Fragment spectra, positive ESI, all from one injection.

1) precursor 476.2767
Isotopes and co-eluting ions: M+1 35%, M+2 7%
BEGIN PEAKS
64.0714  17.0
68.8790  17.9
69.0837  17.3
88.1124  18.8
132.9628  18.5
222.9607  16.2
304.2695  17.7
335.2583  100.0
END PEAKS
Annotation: LPE 18:3, C23H42NO7P, [M+H]+; lysophosphatidylethanolamine by its class-specific fragments. RT = 126 s Energy setting: 30.

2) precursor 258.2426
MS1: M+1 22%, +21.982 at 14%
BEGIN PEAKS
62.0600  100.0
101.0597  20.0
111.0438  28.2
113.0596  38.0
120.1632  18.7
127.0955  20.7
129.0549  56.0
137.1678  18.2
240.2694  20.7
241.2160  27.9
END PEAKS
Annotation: Fragments: 241.2160 C15H29O2+, 113.0596 C6H9O2+, 62.0600 C2H8NO+. Level 3: NAE 13:0 | C15H31NO2 | [M+H]+. Branching and the place of the chain on the backbone are not determined. RT = 127 s Energy setting: 30.

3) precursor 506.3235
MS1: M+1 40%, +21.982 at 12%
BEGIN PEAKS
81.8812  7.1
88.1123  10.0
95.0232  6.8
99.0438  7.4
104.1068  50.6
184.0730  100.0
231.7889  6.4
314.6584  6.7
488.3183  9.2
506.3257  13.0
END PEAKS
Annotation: Fragments are those of a lysophosphatidylcholine. Mass fits LPC 17:2, C25H48NO7P, as [M+H]+. RT = 127 s Energy setting: 30.

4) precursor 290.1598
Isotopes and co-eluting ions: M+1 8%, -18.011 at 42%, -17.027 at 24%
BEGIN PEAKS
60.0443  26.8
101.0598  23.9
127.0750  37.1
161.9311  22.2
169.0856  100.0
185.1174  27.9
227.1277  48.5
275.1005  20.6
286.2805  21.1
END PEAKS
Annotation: Assigned ions: 227.1277 C12H19O4+, 169.0856 C9H13O3+. Composition C13H24NO6+; not identified further. RT = 128 s Energy setting: 30.

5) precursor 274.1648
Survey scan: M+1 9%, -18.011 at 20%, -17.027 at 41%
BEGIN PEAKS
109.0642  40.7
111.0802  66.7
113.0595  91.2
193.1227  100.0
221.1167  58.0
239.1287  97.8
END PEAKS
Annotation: Main product ions: 221.1167 C13H17O3+, 193.1227 C12H17O2+, 113.0595 C6H9O2+, 111.0802 C7H11O+, 109.0642 C7H9O+. Ion C13H24NO5+, likely [M+NH4]+ of C13H20O5; structure open. RT = 128 s Energy setting: 30.

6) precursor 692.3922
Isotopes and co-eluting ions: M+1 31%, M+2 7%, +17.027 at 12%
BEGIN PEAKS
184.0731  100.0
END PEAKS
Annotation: No annotation. RT = 128 s Energy setting: 30.

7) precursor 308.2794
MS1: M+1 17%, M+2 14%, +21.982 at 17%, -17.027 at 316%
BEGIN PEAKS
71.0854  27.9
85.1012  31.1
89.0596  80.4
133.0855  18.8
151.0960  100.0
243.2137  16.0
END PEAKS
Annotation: Ion C16H38NO4+, likely [M+NH4]+ of C16H34O4; structure open. Class: Organooxygen compounds. RT = 129 s Energy setting: 30.
Ranked candidates for C16H34O4 [M+NH4]+: 2-[2-(2-decoxyethoxy)ethoxy]ethanol, CCCCCCCCCCOCCOCCOCCO (0.49) | 2-[2-[2-(8-methylnonoxy)ethoxy]ethoxy]ethanol, CC(C)CCCCCCCOCCOCCOCCO (0.14) | 2-[2-[2-(3-methylnonoxy)ethoxy]ethoxy]ethanol, CCCCCCC(C)CCOCCOCCOCCO (0.06) | 2-[2-[2-(7-methylnonoxy)ethoxy]ethoxy]ethanol, CCC(C)CCCCCCOCCOCCOCCO (0.04) | not listed (0.27)

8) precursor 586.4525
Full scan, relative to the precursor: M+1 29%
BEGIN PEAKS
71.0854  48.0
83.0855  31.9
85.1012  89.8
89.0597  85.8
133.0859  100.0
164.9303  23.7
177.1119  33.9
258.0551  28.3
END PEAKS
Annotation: Ion C29H64NO10+, likely [M+NH4]+ of C29H60O10; structure open. Class: Organooxygen compounds. RT = 129 s Energy setting: 30.
Ranked candidates for C29H60O10 [M+NH4]+: CCCCCCCCCCCOCCOCCOCCOCCOCCOCCOCCOCCOCCO (0.50) | not listed (0.50)

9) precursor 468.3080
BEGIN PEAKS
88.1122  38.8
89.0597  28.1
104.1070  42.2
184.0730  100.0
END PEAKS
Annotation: Composition C22H47NO7P+; not identified further. Class: Glycerophospholipids. RT = 129 s Energy setting: 30.

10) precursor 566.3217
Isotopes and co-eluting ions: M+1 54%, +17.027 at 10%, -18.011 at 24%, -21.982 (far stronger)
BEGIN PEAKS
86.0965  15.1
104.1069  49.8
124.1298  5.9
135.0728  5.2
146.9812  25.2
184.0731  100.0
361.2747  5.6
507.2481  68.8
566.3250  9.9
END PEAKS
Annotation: Fragments: 507.2481 C25H41NaO7P+, 146.9812 C2H5NaO4P+, 104.1069 C5H14NO+, 86.0965 C5H12N+. Composition C28H50NNaO7P+; not identified further. Class: Glycerophospholipids. RT = 130 s Energy setting: 30.

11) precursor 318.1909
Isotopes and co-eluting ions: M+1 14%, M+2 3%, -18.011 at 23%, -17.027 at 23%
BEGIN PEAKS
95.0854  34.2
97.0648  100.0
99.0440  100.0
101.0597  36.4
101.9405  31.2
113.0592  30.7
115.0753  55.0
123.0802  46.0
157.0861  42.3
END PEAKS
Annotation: Fragment formulas: 99.0440 C5H7O2+, 97.0648 C6H9O+. Best ion formula, uncertain: C15H28NO6+. RT = 130 s Energy setting: 30.

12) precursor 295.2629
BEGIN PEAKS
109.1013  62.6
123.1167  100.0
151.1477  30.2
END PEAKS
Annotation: Peaks explained: 151.1477 C11H19+, 123.1167 C9H15+, 109.1013 C8H13+. Composition C19H35O2+; not identified further. RT = 131 s Energy setting: 30.
Ranked candidates for C19H34O2 [M+H]+: methyl (2E,4E,6S)-4,6-dimethylhexadeca-2,4-dienoate, CCCCCCCCCCC(C)C=C(C)C=CC(=O)OC (0.09) | CC(C)(C)C(C)(C)C(=O)OC1(C)CC2CCC2(C)C1(C)C (0.04) | not listed (0.87)

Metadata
Species: Caenorhabditis elegans
MS platform: Thermo Orbitrap ID-X Tribrid
Time: day 1 adult
Medium: NGM plates with OP50, 51 mM NaCl
Genotype: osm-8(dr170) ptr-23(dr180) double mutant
Material: whole worms (day 1 adults)
Method: positive mode lipidomics, C18
Sample: sample source: C.Elegans tissue
Project: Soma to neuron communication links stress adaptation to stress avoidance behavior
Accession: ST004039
